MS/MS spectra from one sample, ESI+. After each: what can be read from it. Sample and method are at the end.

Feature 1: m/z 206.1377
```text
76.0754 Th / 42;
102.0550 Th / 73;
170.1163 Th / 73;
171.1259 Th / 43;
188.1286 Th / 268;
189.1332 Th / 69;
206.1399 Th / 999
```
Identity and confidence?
Dexpanthenol, CC(C)(CO)C(O)C(=O)NCCCO; C9H19NO4, [M+H]+. No standard was run. Class: Fatty Acyls. Confidence 0.91. RT 78 s.
Chance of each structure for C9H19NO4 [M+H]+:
0.91 Dexpanthenol, CC(C)(CO)C(O)C(=O)NCCCO
0.09 not listed
Peak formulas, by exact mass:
206.1399 = precursor
188.1286 = C9H18NO3+ (H2O lost)
170.1163 = C9H16NO2+ (2 H2O lost)
102.0550 = C4H8NO2+ (C5H12O2 lost)
76.0754 = C3H10NO+ (C6H10O3 lost)

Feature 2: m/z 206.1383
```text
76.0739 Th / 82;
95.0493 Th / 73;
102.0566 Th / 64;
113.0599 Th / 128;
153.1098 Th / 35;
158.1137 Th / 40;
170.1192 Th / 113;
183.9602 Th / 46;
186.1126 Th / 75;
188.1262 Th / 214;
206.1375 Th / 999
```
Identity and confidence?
Tentative: Dexpanthenol (C9H19NO4, [M+H]+), C(C)(C)(CO)C(O)C(=O)NCCCO, or a close isomer. Compound class: Lipids and lipid-like molecules / Fatty Acyls. RT 107 s.
Peak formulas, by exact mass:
206.1375 = precursor
188.1262 = C9H18NO3+ (H2O lost)
170.1192 = C9H16NO2+ (2 H2O lost)
113.0599 = C6H9O2+ (C3H11NO2 lost)
102.0566 = C4H8NO2+ (C5H12O2 lost)
95.0493 = C6H7O+ (C3H13NO3 lost)
76.0739 = C3H10NO+ (C6H10O3 lost)

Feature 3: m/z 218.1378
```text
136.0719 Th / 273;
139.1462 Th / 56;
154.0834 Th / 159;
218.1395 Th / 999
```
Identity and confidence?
The ion is C10H20NO4+. Confidence 0.93. RT 127 s.

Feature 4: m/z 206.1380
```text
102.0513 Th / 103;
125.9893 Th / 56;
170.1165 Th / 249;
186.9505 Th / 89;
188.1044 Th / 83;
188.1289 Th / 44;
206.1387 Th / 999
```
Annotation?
Ion C9H20NO4+, likely [M+H]+ of C9H19NO4; structure open. Confidence 0.92. RT 172 s.
Chance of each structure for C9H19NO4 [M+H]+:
0.15 Dexpanthenol, CC(C)(CO)C(O)C(=O)NCCCO
0.15 CC(NCCCCCC(=O)O)C(O)O
0.07 6-(2,3-dihydroxypropylamino)hexanoic acid, O=C(O)CCCCCNCC(O)CO
0.06 CCCC(O)C1NC(CO)C(O)C1O
0.57 not listed
Peak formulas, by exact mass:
206.1387 = precursor
188.1289 = C9H18NO3+ (H2O lost)
170.1165 = C9H16NO2+ (2 H2O lost)

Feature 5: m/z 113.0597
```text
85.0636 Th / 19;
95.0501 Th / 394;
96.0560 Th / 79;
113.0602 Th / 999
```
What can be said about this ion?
Ion C6H9O2+, likely [M+H]+ of C6H8O2; structure open. Confidence 0.97. RT 176 s.
Chance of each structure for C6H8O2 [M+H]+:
0.16 2-Hydroxy-3-methyl-2-cyclopenten-1-one, CC1=C(O)C(=O)CC1
0.11 1,2-Cyclohexanedione, O=C1CCCCC1=O
0.06 Parasorbic acid, CC1CC=CC(=O)O1
0.04 3-hydroxycyclohex-2-enone, O=C1C=C(O)CCC1
0.63 not listed
Peak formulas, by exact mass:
113.0602 = precursor
95.0501 = C6H7O+ (H2O lost)
85.0636 = C5H9O+ (CO lost)

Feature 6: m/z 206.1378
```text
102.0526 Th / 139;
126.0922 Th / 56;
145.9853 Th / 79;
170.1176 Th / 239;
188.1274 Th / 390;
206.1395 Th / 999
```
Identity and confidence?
Ion C9H20NO4+, likely [M+H]+ of C9H19NO4; structure open. Confidence 0.96. RT 318 s.
Chance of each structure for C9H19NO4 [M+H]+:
0.30 Dexpanthenol, CC(C)(CO)C(O)C(=O)NCCCO
0.03 CC(NCCCCCC(=O)O)C(O)O
0.67 not listed
Peak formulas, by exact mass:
206.1395 = precursor
188.1274 = C9H18NO3+ (H2O lost)
170.1176 = C9H16NO2+ (2 H2O lost)
126.0922 = C7H12NO+ (C2H8O3 lost)

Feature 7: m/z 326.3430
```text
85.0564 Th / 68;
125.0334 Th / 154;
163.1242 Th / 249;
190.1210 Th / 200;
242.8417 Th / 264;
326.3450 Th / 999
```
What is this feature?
Not annotated. RT 349 s.

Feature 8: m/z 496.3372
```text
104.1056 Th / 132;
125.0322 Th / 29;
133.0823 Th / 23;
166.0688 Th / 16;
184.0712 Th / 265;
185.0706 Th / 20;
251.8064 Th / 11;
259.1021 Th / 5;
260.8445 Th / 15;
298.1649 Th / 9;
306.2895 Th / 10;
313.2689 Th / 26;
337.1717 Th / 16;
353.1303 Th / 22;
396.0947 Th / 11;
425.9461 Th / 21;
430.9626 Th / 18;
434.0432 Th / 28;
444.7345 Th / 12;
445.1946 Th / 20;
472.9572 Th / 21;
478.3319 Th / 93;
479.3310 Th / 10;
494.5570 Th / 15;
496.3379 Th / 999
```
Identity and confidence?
Lipid: LPC 16:0 (C24H50NO7P, [M+H]+). RT 353 s.
Peak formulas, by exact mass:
496.3379 = precursor
478.3319 = C24H49NO6P+ (H2O lost)
184.0712 = C5H15NO4P+
104.1056 = C5H14NO+

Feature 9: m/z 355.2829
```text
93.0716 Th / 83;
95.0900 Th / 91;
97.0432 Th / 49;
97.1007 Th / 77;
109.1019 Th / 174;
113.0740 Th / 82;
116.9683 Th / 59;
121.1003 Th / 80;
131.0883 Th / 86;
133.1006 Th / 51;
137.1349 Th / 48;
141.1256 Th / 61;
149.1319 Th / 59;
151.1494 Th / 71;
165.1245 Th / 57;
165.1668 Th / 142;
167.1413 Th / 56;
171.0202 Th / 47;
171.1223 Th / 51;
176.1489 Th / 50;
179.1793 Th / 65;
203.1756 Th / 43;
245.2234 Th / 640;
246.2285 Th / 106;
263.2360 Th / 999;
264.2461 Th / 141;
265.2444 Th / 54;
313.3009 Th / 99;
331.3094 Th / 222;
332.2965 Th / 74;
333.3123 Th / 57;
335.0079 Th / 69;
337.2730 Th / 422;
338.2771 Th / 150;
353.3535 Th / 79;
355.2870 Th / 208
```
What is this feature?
Ion C21H39O4+, likely [M+H]+ of C21H38O4; structure open. Confidence 0.92. RT 413 s.
Peak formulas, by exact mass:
355.2870 = precursor
337.2730 = C21H37O3+ (H2O lost)
263.2360 = C18H31O+ (C3H8O3 lost)
245.2234 = C18H29+ (C3H10O4 lost)
179.1793 = C13H23+ (C8H16O4 lost)
167.1413 = C11H19O+ (C10H20O3 lost)
151.1494 = C11H19+
149.1319 = C11H17+
141.1256 = C9H17O+
133.1006 = C10H13+
121.1003 = C9H13+
109.1019 = C8H13+
97.1007 = C7H13+
93.0716 = C7H9+

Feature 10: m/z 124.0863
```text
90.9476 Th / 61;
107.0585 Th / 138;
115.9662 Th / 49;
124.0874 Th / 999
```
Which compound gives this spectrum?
Ion C6H10N3+, likely [M+H]+ of C6H9N3; structure open. Confidence 0.92. RT 420 s.
Chance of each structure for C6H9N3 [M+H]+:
0.35 benzene-1,3,5-triamine, Nc1cc(N)cc(N)c1
0.14 benzene-1,2,4-triamine, Nc1ccc(N)c(N)c1
0.51 not listed
Peak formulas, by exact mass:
124.0874 = precursor
107.0585 = C6H7N2+ (NH3 lost)

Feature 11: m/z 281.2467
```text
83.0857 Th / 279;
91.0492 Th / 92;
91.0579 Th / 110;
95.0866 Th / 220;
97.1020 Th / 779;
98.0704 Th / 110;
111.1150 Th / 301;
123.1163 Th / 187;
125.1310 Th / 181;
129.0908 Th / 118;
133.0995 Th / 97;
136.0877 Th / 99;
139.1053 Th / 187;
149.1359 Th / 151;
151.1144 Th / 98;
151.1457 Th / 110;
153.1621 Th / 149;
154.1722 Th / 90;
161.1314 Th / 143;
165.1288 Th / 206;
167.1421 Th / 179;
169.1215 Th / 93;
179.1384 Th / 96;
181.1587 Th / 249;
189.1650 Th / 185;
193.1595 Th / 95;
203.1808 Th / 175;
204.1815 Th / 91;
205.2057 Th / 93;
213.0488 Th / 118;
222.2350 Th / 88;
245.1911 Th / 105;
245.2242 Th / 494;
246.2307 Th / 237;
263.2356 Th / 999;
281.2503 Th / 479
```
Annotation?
The ion is C18H33O2+. Confidence 1.00. RT 442 s.
Peak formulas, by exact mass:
281.2503 = precursor
263.2356 = C18H31O+ (H2O lost)
245.2242 = C18H29+ (2 H2O lost)
203.1808 = C15H23+ (C3H10O2 lost)
193.1595 = C13H21O+ (C5H12O lost)
181.1587 = C12H21O+ (C6H12O lost)
169.1215 = C10H17O2+ (C8H16 lost)
167.1421 = C11H19O+ (C7H14O lost)
165.1288 = C11H17O+ (C7H16O lost)
153.1621 = C11H21+ (C7H12O2 lost)
133.0995 = C10H13+ (C8H20O2 lost)
129.0908 = C7H13O2+ (C11H20 lost)
125.1310 = C9H17+ (C9H16O2 lost)
123.1163 = C9H15+ (C9H18O2 lost)
111.1150 = C8H15+ (C10H18O2 lost)
97.1020 = C7H13+ (C11H20O2 lost)
95.0866 = C7H11+ (C11H22O2 lost)
83.0857 = C6H11+ (C12H22O2 lost)

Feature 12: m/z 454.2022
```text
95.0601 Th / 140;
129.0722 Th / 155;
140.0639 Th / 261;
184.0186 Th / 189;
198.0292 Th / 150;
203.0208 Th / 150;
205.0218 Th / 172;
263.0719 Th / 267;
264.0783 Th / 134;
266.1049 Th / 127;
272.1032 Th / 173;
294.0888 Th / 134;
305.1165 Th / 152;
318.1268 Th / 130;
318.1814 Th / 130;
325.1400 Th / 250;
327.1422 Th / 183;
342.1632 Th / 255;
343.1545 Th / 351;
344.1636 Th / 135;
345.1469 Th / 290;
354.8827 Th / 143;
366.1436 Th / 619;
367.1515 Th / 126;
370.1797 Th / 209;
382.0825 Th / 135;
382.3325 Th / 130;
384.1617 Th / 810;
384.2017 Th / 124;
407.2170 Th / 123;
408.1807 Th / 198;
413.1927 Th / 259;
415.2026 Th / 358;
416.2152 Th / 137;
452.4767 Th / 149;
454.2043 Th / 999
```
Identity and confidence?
Unassigned. RT 452 s.

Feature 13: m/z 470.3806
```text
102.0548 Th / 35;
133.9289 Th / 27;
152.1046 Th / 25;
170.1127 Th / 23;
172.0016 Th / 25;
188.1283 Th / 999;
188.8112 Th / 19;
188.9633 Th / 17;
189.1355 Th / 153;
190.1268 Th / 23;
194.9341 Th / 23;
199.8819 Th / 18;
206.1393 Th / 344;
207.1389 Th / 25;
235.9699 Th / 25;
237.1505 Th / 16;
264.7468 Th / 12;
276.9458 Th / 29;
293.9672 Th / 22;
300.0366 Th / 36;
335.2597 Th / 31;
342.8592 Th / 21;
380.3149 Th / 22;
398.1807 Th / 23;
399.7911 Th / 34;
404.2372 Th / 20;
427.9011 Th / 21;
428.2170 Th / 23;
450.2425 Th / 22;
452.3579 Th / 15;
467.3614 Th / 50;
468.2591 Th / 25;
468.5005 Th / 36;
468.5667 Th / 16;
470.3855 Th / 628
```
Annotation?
Ion C27H52NO5+, likely [M+H]+ of C27H51NO5; structure open. Class: Fatty Acyls. Confidence 0.91. RT 460 s.
Peak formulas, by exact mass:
470.3855 = precursor
206.1393 = C9H20NO4+
188.1283 = C9H18NO3+

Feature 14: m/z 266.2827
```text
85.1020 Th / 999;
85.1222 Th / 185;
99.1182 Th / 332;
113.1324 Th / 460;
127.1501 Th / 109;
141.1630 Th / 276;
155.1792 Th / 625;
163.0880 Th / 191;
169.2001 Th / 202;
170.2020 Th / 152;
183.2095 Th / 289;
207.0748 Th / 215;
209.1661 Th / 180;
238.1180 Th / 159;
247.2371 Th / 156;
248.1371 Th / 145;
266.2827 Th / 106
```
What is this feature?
The ion is C18H36N+. This ion alone may not settle the call. Confidence 0.91. RT 481 s.
Peak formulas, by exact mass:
266.2827 = precursor
183.2095 = C13H27+ (C5H9N lost)
155.1792 = C11H23+ (C7H13N lost)
141.1630 = C10H21+ (C8H15N lost)
113.1324 = C8H17+ (C10H19N lost)
99.1182 = C7H15+ (C11H21N lost)
85.1020 = C6H13+ (C12H23N lost)

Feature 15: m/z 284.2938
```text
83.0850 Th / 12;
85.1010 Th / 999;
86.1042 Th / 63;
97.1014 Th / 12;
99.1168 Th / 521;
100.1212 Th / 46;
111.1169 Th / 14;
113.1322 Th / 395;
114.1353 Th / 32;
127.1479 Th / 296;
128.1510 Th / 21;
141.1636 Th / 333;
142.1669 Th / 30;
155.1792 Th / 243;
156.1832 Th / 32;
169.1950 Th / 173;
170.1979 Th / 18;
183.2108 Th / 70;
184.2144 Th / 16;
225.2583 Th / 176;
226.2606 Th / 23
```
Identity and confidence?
The ion is C18H38NO+. Confidence 0.99. RT 481 s.
Peak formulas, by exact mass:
225.2583 = C16H33+ (C2H5NO lost)
183.2108 = C13H27+ (C5H11NO lost)
169.1950 = C12H25+ (C6H13NO lost)
155.1792 = C11H23+ (C7H15NO lost)
141.1636 = C10H21+ (C8H17NO lost)
127.1479 = C9H19+ (C9H19NO lost)
113.1322 = C8H17+ (C10H21NO lost)
99.1168 = C7H15+ (C11H23NO lost)
85.1010 = C6H13+ (C12H25NO lost)

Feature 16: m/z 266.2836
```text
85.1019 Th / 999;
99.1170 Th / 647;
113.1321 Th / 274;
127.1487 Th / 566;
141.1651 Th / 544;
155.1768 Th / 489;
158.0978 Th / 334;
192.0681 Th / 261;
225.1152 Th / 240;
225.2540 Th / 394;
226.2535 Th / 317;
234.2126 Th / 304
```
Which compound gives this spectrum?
The ion is C18H36N+. Confidence 0.96. RT 483 s.
Peak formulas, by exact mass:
226.2535 = C15H32N+ (C3H4 lost)
141.1651 = C10H21+ (C8H15N lost)
127.1487 = C9H19+ (C9H17N lost)
113.1321 = C8H17+ (C10H19N lost)
99.1170 = C7H15+ (C11H21N lost)
85.1019 = C6H13+ (C12H23N lost)

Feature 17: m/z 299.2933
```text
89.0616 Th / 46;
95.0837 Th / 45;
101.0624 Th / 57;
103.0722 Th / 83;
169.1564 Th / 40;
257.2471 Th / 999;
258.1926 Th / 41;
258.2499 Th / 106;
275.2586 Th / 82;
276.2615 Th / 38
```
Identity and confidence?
Ion C19H39O2+, likely [M+H]+ of C19H38O2; structure open. Class: Fatty Acyls. Confidence 0.98. RT 541 s.
Chance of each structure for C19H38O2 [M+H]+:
0.52 Isopropyl palmitate, CCCCCCCCCCCCCCCC(=O)OC(C)C
0.05 Propyl palmitate, CCCCCCCCCCCCCCCC(=O)OCCC
0.43 not listed
Peak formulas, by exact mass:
257.2471 = C16H33O2+ (C3H6 lost)
95.0837 = C7H11+

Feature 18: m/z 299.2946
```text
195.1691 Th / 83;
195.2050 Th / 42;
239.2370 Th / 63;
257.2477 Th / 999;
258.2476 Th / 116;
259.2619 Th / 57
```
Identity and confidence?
Ion C19H39O2+, likely [M+H]+ of C19H38O2; structure open. Class: Fatty Acyls. Confidence 0.97. RT 542 s.
Chance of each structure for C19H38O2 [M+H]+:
0.52 Isopropyl palmitate, CCCCCCCCCCCCCCCC(=O)OC(C)C
0.05 Propyl palmitate, CCCCCCCCCCCCCCCC(=O)OCCC
0.43 not listed
Peak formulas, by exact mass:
259.2619 = C16H35O2+ (C3H4 lost)
257.2477 = C16H33O2+ (C3H6 lost)
239.2370 = C16H31O+ (C3H8O lost)

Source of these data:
Acquired on: maXis
Preparation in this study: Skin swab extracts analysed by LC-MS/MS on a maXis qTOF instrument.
Sample metadata: material: Aveeno body product (lotion); run type: standard
Project: skin swabs
Accession: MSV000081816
